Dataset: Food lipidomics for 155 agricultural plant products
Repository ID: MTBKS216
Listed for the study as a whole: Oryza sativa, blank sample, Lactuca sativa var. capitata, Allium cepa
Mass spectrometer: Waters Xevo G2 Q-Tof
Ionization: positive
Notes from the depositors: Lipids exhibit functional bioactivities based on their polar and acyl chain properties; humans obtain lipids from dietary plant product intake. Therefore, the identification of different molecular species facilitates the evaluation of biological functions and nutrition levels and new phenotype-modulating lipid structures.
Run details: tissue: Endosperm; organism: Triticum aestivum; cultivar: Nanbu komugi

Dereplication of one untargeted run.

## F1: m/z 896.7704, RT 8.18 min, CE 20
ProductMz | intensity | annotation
109.1023 | 3 | 
123.1169 | 3 | 
263.2377 | 7 | C18H31O+
337.2738 | 4 | C21H37O3+
599.5037 | 100 | C39H67O4+
600.5070 | 45 | 
601.5111 | 12 | 
879.7442 | 15 | C57H99O6+ (loss of NH3)
880.7458 | 11 | C56H98NO6+ (loss of CH4)
881.7465 | 4 | 
896.7704 | 24 | C57H102NO6+ (precursor)
-> [M+NH4]+ of TG 54:6, C57H98O6 (rule-based lipid annotation).

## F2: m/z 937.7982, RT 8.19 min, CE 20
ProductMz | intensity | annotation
170.0221 | 53 | 
175.1493 | 38 | C13H19+
361.2708 | 24 | 
599.4996 | 100 | 
600.4850 | 67 | 
661.4232 | 30 | 
741.5981 | 25 | C47H81O6+
879.7313 | 29 | 
879.7681 | 24 | 
921.7700 | 99 | C58H101N2O6+ (loss of CH4)
922.7433 | 82 | 
937.7879 | 32 | C59H105N2O6+ (precursor)
-> The ion is C59H105N2O6+. This ion alone may not settle the call.

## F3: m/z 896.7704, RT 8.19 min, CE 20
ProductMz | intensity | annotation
109.1018 | 3 | 
123.1178 | 3 | 
263.2380 | 6 | C18H31O+
337.2742 | 4 | 
599.5032 | 100 | C39H67O4+
600.5074 | 43 | 
601.5109 | 11 | 
879.7430 | 14 | C57H99O6+ (loss of NH3)
880.7481 | 10 | 
881.7518 | 3 | 
896.7704 | 21 | C57H102NO6+ (precursor)
-> Level 3: TG 54:6 | C57H98O6 | [M+NH4]+. Sum composition; the individual chains are not resolved.

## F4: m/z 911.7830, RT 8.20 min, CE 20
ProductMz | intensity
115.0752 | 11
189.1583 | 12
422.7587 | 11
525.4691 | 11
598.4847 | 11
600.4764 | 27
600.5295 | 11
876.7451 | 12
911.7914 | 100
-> Unknown.

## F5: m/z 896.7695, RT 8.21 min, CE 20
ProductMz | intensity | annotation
263.2382 | 7 | C18H31O+
337.2741 | 4 | 
597.4887 | 3 | 
599.5041 | 100 | C39H67O4+
600.5076 | 44 | 
601.5119 | 11 | 
879.7437 | 15 | C57H99O6+ (loss of NH3)
880.7471 | 10 | 
881.7512 | 3 | 
896.7701 | 20 | C57H102NO6+ (precursor)
-> Level 3: TG 54:6 | C57H98O6 | [M+NH4]+.

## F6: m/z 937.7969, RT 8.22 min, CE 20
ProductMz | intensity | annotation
518.3664 | 54 | 
599.4777 | 37 | C37H63N2O4+
599.5054 | 100 | C39H67O4+
921.6246 | 43 | 
937.7916 | 50 | C59H105N2O6+ (precursor)
-> The ion is C59H105N2O6+. This ion alone may not settle the call.

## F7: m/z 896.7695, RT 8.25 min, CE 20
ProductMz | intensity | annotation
263.2376 | 7 | C18H31O+
337.2743 | 4 | 
597.4881 | 5 | C39H65O4+
599.5046 | 100 | C39H67O4+
600.5071 | 43 | 
601.5135 | 13 | 
879.7443 | 15 | C57H99O6+ (loss of NH3)
880.7483 | 10 | 
881.7516 | 3 | 
896.7714 | 23 | C57H102NO6+ (precursor)
-> Lipid: TG 54:6 (C57H98O6, [M+NH4]+). Only the total of carbons and double bonds is known.

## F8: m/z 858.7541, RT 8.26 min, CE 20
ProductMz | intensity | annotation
109.0998 | 9 | C8H13+
121.1001 | 6 | C9H13+
162.1258 | 7 | 
185.1220 | 19 | 
245.2179 | 7 | 
299.2597 | 6 | C18H35O3+
561.4594 | 21 | 
561.4874 | 100 | C36H65O4+
562.4451 | 6 | C34H60NO5+
562.4965 | 47 | 
575.5161 | 7 | 
585.4819 | 9 | 
599.4786 | 17 | 
599.5093 | 46 | 
600.5061 | 22 | 
601.5139 | 8 | 
841.7144 | 13 | 
858.7664 | 18 | 
-> The ion is C54H100NO6+. Class: Glycerolipids.

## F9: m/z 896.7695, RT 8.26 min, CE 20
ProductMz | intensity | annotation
109.1017 | 3 | 
263.2369 | 7 | C18H31O+
337.2733 | 4 | 
597.4871 | 7 | C39H65O4+
598.4916 | 3 | 
599.5031 | 100 | C39H67O4+
600.5062 | 44 | 
601.5129 | 15 | 
602.5222 | 4 | 
879.7428 | 15 | C57H99O6+ (loss of NH3)
880.7460 | 11 | C56H98NO6+ (loss of CH4)
881.7499 | 3 | 
896.7688 | 23 | C57H102NO6+ (precursor)
-> Level 3: TG 54:6 | C57H98O6 | [M+NH4]+.

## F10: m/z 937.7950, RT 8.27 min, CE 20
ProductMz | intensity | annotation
191.1912 | 50 | 
277.2242 | 100 | 
601.4984 | 34 | C37H65N2O4+
636.5972 | 29 | C40H78NO4+
879.7415 | 35 | C57H99O6+ (loss of C2H6N2)
-> The ion is C59H105N2O6+. This ion alone may not settle the call.

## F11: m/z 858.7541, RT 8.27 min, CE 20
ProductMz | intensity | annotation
109.1047 | 4 | 
225.2127 | 8 | 
263.2406 | 9 | 
392.2499 | 7 | 
559.4682 | 5 | C36H63O4+
560.4348 | 12 | C34H58NO5+
561.4870 | 100 | C36H65O4+
562.4781 | 16 | 
562.5031 | 20 | C32H68NO6+
563.4891 | 8 | 
575.4819 | 13 | 
575.5096 | 5 | 
576.4968 | 6 | C36H66NO4+
585.4846 | 11 | C38H65O4+
586.4800 | 5 | C37H64NO4+
599.5067 | 48 | C39H67O4+
600.5001 | 8 | C38H66NO4+
841.7358 | 14 | 
-> triacylglycerol; TG 51:4; C54H96O6; [M+NH4]+.

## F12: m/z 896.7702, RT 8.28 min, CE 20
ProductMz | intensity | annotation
109.1023 | 3 | 
261.2220 | 3 | 
263.2372 | 6 | C18H31O+
337.2741 | 4 | C21H37O3+
597.4880 | 10 | C39H65O4+
598.4908 | 4 | 
599.5034 | 100 | C39H67O4+
600.5074 | 43 | 
601.5149 | 17 | C39H69O4+
602.5219 | 5 | 
879.7429 | 15 | C57H99O6+ (loss of NH3)
880.7455 | 11 | C56H98NO6+ (loss of CH4)
881.7495 | 3 | 
896.7681 | 23 | C57H102NO6+ (precursor)
-> Level 3: TG 54:6 | C57H98O6 | [M+NH4]+. Only the total of carbons and double bonds is known.

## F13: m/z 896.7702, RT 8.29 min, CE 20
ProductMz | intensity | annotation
109.1021 | 3 | 
121.1016 | 4 | 
261.2242 | 4 | 
263.2371 | 7 | C18H31O+
337.2745 | 4 | C21H37O3+
597.4895 | 13 | C39H65O4+
598.4910 | 6 | 
599.5045 | 100 | C39H67O4+
600.5081 | 43 | 
601.5170 | 22 | C39H69O4+
602.5239 | 7 | 
879.7457 | 16 | C57H99O6+ (loss of NH3)
880.7487 | 12 | 
881.7498 | 4 | 
896.7722 | 26 | C57H102NO6+ (precursor)
-> triacylglycerol; TG 54:6; C57H98O6; [M+NH4]+.

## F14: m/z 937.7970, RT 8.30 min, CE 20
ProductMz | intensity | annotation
163.7957 | 53 | 
302.0997 | 84 | 
387.3254 | 100 | C26H43O2+
523.3857 | 47 | 
599.4951 | 94 | C34H67N2O6+
602.4626 | 37 | 
879.7507 | 39 | 
879.7924 | 35 | C57H103N2O4+ (loss of C2H2O2)
919.7676 | 35 | 
-> The ion is C59H105N2O6+. This ion alone may not settle the call.

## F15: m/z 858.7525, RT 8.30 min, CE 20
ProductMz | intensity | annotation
225.2231 | 6 | C15H29O+
559.4741 | 9 | C36H63O4+
561.4943 | 100 | 
562.4907 | 51 | 
563.4940 | 8 | 
574.6915 | 6 | 
575.5108 | 11 | 
585.4885 | 22 | C38H65O4+
586.5021 | 8 | C34H68NO6+
599.5018 | 52 | C39H67O4+
600.5060 | 24 | 
601.5198 | 23 | C39H69O4+
602.5287 | 11 | 
841.7150 | 11 | 
841.7522 | 10 | 
842.7348 | 6 | 
844.9653 | 7 | 
858.7457 | 31 | C54H100NO6+ (precursor)
-> The ion is C54H100NO6+. Class: Glycerolipids.

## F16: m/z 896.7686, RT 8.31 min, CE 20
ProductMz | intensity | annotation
109.1020 | 3 | 
121.1028 | 3 | 
123.1170 | 3 | 
261.2213 | 4 | C18H29O+
263.2379 | 7 | C18H31O+
337.2724 | 5 | C21H37O3+
597.4882 | 16 | C39H65O4+
598.4908 | 6 | 
599.5030 | 100 | C39H67O4+
600.5065 | 43 | 
601.5154 | 24 | C39H69O4+
602.5227 | 8 | 
879.7419 | 17 | C57H99O6+ (loss of NH3)
880.7465 | 12 | C56H98NO6+ (loss of CH4)
881.7498 | 4 | 
896.7702 | 25 | C57H102NO6+ (precursor)
-> Level 3: TG 54:6 | C57H98O6 | [M+NH4]+. Sum composition; the individual chains are not resolved.

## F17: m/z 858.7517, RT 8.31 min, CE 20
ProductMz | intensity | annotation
109.1011 | 8 | C8H13+
263.2378 | 9 | C18H31O+
339.2827 | 8 | 
559.4706 | 10 | C36H63O4+
561.4913 | 100 | C36H65O4+
562.4955 | 39 | 
563.5028 | 11 | C36H67O4+
575.4933 | 10 | 
585.4669 | 8 | 
585.4905 | 11 | C38H65O4+
586.4879 | 9 | C37H64NO4+
599.5051 | 56 | C39H67O4+
600.5009 | 19 | C38H66NO4+
601.5207 | 43 | C39H69O4+
602.5250 | 18 | 
841.7324 | 13 | C54H97O6+ (loss of NH3)
842.7401 | 12 | 
858.7567 | 28 | C54H100NO6+ (precursor)
-> Lipid: TG 51:4 (C54H96O6, [M+NH4]+).

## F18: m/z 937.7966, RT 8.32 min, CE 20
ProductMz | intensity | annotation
501.4089 | 100 | 
504.6816 | 97 | 
599.5275 | 66 | 
675.0150 | 97 | 
861.7219 | 83 | 
875.7654 | 62 | C57H99N2O4+ (loss of C2H6O2)
877.1543 | 86 | 
-> The ion is C59H105N2O6+. This ion alone may not settle the call.

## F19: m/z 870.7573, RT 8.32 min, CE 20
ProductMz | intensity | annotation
261.2270 | 18 | 
263.2426 | 9 | 
295.2220 | 9 | 
299.2385 | 11 | C21H31O+
520.4512 | 7 | 
573.4808 | 32 | 
573.5022 | 24 | 
574.4768 | 17 | 
574.5018 | 14 | C33H68NO6+
575.3650 | 7 | 
575.5032 | 100 | C37H67O4+
576.5168 | 19 | C33H70NO6+
597.4896 | 52 | C39H65O4+
598.4926 | 13 | 
599.4952 | 11 | 
853.7426 | 18 | 
854.7194 | 9 | C54H96NO6+ (loss of CH4)
870.7556 | 19 | C55H100NO6+ (precursor)
-> Likely formula C55H96O6 ([M+NH4]+, ion C55H100NO6+). Class: Glycerolipids.

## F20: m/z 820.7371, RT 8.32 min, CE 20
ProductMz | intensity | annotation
107.0882 | 9 | 
109.1029 | 9 | 
285.2423 | 9 | C17H33O3+
523.4689 | 60 | C33H63O4+
523.4921 | 27 | 
524.4668 | 13 | C32H62NO4+
525.4745 | 6 | 
543.2344 | 10 | 
547.4699 | 77 | C35H63O4+
547.4885 | 41 | 
548.4608 | 17 | 
548.4846 | 26 | C31H66NO6+
549.4891 | 14 | C35H65O4+
575.5047 | 100 | C37H67O4+
576.5038 | 17 | 
576.5267 | 9 | 
577.5109 | 42 | 
820.7456 | 18 | C51H98NO6+ (precursor)
-> The ion is C51H98NO6+.

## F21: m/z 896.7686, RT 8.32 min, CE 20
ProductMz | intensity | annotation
121.1017 | 4 | 
149.1336 | 3 | 
261.2219 | 4 | 
263.2368 | 7 | C18H31O+
337.2732 | 3 | 
597.4869 | 22 | C39H65O4+
598.4919 | 9 | 
599.5025 | 100 | C39H67O4+
600.5078 | 45 | 
601.5147 | 30 | C39H69O4+
602.5206 | 11 | 
879.7411 | 21 | C57H99O6+ (loss of NH3)
880.7454 | 14 | C56H98NO6+ (loss of CH4)
881.7457 | 5 | 
896.7684 | 32 | C57H102NO6+ (precursor)
-> Level 3: TG 54:6 | C57H98O6 | [M+NH4]+.

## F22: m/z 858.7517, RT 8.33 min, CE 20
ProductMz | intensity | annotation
109.1021 | 6 | C8H13+
123.1206 | 6 | 
137.1332 | 6 | C10H17+
263.2379 | 8 | C18H31O+
337.2736 | 5 | C21H37O3+
339.2899 | 12 | C21H39O3+
559.4575 | 21 | 
559.5040 | 5 | C37H67O3+
561.4863 | 100 | C36H65O4+
562.4925 | 37 | 
563.5015 | 12 | C36H67O4+
575.4998 | 18 | C37H67O4+
585.4639 | 7 | 
585.5007 | 22 | 
599.5054 | 40 | C39H67O4+
600.5104 | 14 | 
601.5229 | 51 | C39H69O4+
602.5179 | 19 | C38H68NO4+
-> The ion is C54H100NO6+.

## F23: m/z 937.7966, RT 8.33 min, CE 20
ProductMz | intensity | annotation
121.0124 | 100 | C3H5O5+
199.1407 | 74 | 
249.2591 | 68 | C18H33+
263.2286 | 77 | 
-> The ion is C59H105N2O6+. This ion alone may not settle the call.

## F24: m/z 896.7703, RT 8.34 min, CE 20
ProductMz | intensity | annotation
121.1007 | 3 | 
135.1174 | 4 | 
149.1315 | 4 | 
245.2158 | 3 | 
261.2238 | 5 | 
263.2390 | 4 | C18H31O+
597.4875 | 25 | C39H65O4+
598.4705 | 3 | 
598.4971 | 7 | 
599.5011 | 100 | C39H67O4+
600.5076 | 43 | 
601.5167 | 35 | C39H69O4+
602.5241 | 12 | 
879.7458 | 17 | C57H99O6+ (loss of NH3)
880.7476 | 13 | 
896.7734 | 31 | C57H102NO6+ (precursor)
-> [M+NH4]+ of TG 54:6, C57H98O6 (rule-based lipid annotation).

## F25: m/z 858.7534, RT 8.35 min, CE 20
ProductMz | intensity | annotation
223.2046 | 5 | C15H27O+
263.2339 | 7 | 
337.2697 | 10 | 
529.4521 | 8 | 
559.4694 | 23 | C36H63O4+
561.4888 | 76 | C36H65O4+
562.4938 | 49 | 
563.5096 | 10 | 
576.4980 | 10 | C36H66NO4+
585.5158 | 11 | 
599.4782 | 5 | 
599.5109 | 26 | 
600.4943 | 8 | C38H66NO4+
601.5169 | 100 | C39H69O4+
602.5159 | 18 | C38H68NO4+
602.5417 | 21 | 
842.7196 | 8 | C53H96NO6+ (loss of CH4)
858.7555 | 39 | C54H100NO6+ (precursor)
-> The ion is C54H100NO6+. Class: Glycerolipids.

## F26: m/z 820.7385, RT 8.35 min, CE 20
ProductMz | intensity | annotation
109.0968 | 9 | 
137.1322 | 5 | C10H17+
239.2328 | 9 | 
263.2234 | 6 | C14H31O4+
263.2374 | 8 | C18H31O+
523.4591 | 27 | 
523.4877 | 40 | 
524.4436 | 6 | 
524.4690 | 26 | C32H62NO4+
547.4720 | 100 | C35H63O4+
548.4790 | 40 | 
548.5085 | 9 | 
549.4667 | 10 | 
549.4938 | 11 | 
575.5033 | 68 | C37H67O4+
576.5002 | 16 | C36H66NO4+
576.5281 | 21 | 
577.5280 | 6 | 
-> The ion is C51H98NO6+.

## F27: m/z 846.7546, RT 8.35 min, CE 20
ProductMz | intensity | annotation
135.1141 | 14 | 
547.4761 | 41 | C35H63O4+
549.4813 | 95 | 
550.4753 | 15 | 
550.5010 | 25 | 
551.4981 | 7 | 
573.1075 | 9 | 
573.4676 | 52 | 
573.4930 | 63 | 
574.4914 | 40 | 
575.5051 | 100 | C37H67O4+
576.5179 | 52 | C33H70NO6+
577.5024 | 6 | 
601.5225 | 43 | C39H69O4+
602.5257 | 25 | 
603.5394 | 10 | C39H71O4+
829.7019 | 6 | 
846.7545 | 32 | C53H100NO6+ (precursor)
-> The ion is C53H100NO6+. Class: Glycerolipids.

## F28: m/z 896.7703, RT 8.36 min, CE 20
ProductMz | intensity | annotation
121.1035 | 5 | 
245.2260 | 4 | 
261.2251 | 8 | 
263.2411 | 7 | 
337.2697 | 4 | 
597.4858 | 29 | C39H65O4+
598.4922 | 13 | 
599.5024 | 100 | C39H67O4+
600.5094 | 45 | 
600.8184 | 4 | 
601.5088 | 29 | 
601.5459 | 9 | 
602.5095 | 8 | 
602.5321 | 10 | C35H72NO6+
879.7469 | 16 | C57H99O6+ (loss of NH3)
880.7478 | 12 | 
881.7512 | 7 | 
896.7655 | 38 | C57H102NO6+ (precursor)
-> The ion is C57H102NO6+.

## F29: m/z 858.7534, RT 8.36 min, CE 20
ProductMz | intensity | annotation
125.0961 | 10 | C8H13O+
135.1170 | 9 | C10H15+
265.2542 | 15 | C18H33O+
345.2500 | 8 | 
559.4766 | 12 | C36H63O4+
561.4833 | 64 | C36H65O4+
561.5034 | 25 | 
562.5021 | 30 | C32H68NO6+
578.5715 | 22 | 
585.4818 | 12 | 
586.5018 | 10 | C34H68NO6+
599.4827 | 10 | 
599.5130 | 10 | 
600.4534 | 12 | 
601.5219 | 100 | C39H69O4+
602.4986 | 16 | 
602.5319 | 34 | C35H72NO6+
858.7563 | 14 | C54H100NO6+ (precursor)
-> The ion is C54H100NO6+.
